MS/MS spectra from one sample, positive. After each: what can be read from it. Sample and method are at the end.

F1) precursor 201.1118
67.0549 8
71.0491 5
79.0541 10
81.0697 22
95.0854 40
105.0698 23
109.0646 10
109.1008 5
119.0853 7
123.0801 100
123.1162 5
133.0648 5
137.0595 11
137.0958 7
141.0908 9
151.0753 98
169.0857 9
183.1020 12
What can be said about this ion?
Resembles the [M+H]+ spectrum of Cantharidin (CC12C(=O)OC(=O)C1(C)C1CCC2O1, m/z 197.0808); the precursor differs by +H4. Likely C10H16O4, observed as [M+H]+. The link is tentative. It comes off at 2.9 min.
Fragment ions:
m/z 67.0549 C5H7+
m/z 79.0541 C6H7+
m/z 81.0697 C6H9+
m/z 95.0854 C7H11+
m/z 105.0698 C8H9+
m/z 109.0646 C7H9O+
m/z 109.1008 C8H13+
m/z 123.0801 C8H11O+
m/z 133.0648 C9H9O+
m/z 137.0595 C8H9O2+
m/z 137.0958 C9H13O+
m/z 141.0908 C8H13O2+
m/z 151.0753 C9H11O2+
m/z 169.0857 C9H13O3+
m/z 183.1020 C10H15O3+

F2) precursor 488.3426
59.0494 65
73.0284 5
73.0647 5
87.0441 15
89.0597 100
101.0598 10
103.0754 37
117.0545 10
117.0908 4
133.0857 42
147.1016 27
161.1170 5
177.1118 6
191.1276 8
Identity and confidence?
C22H50NO10+; most likely C22H46O10 as [M+NH4]+. No structure assigned. Class: Organooxygen compounds. It comes off at 2.9 min.
Chance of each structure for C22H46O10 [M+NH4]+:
CCCOCCOCCOCCOCCOCCOCCOCCOCCOCCOC, p=0.28
COCCOCCOCCOCCOCCOCCOCCOCCOCCOC(C)C, p=0.11
other, p=0.61
Fragment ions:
m/z 59.0494 C3H7O+
m/z 73.0284 C3H5O2+
m/z 73.0647 C4H9O+
m/z 87.0441 C4H7O2+
m/z 89.0597 C4H9O2+
m/z 101.0598 C5H9O2+
m/z 103.0754 C5H11O2+
m/z 117.0545 C5H9O3+
m/z 117.0908 C6H13O2+
m/z 133.0857 C6H13O3+
m/z 147.1016 C7H15O3+
m/z 161.1170 C8H17O3+
m/z 177.1118 C8H17O4+
m/z 191.1276 C9H19O4+

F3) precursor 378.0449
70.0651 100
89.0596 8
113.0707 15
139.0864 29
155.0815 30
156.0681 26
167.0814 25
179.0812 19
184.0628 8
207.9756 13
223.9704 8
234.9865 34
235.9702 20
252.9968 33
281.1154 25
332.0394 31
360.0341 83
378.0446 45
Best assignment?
C16H17BrN3O3+; most likely C16H16BrN3O3 as [M+H]+. No structure assigned. It comes off at 2.9 min.
Chance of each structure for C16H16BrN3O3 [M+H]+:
O=C1C2CC3(O)c4cc(Br)ccc4NC3N2C(=O)C2CCCN12 (in silico), p=0.14
O=C1C2CC3(O)c4ccc(Br)cc4NC3N2C(=O)C2CCCN12 (in silico), p=0.08
other, p=0.78
Fragment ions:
m/z 70.0651 C4H8N+
m/z 113.0707 C5H9N2O+
m/z 139.0864 C7H11N2O+
m/z 155.0815 C7H11N2O2+
m/z 156.0681 C10H8N2+•
m/z 167.0814 C8H11N2O2+
m/z 179.0812 C9H11N2O2+
m/z 207.9756 C9H7BrN+
m/z 223.9704 C9H7BrNO+
m/z 234.9865 C10H8BrN2+
m/z 235.9702 C10H7BrNO+
m/z 252.9968 C10H10BrN2O+
m/z 281.1154 C16H15N3O2+•
m/z 332.0394 C15H15BrN3O+
m/z 360.0341 C16H15BrN3O2+
m/z 378.0446 precursor

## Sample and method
Organism or sample type: Labrenzia alba
Mass spectrometer: Q Exactive Plus
Preparation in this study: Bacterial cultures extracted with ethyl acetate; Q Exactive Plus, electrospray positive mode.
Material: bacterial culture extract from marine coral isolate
Method: Q Exactive Plus, positive ESI
Extract: ethyl acetate
Dataset: 18 Bacterial Strains 03092020
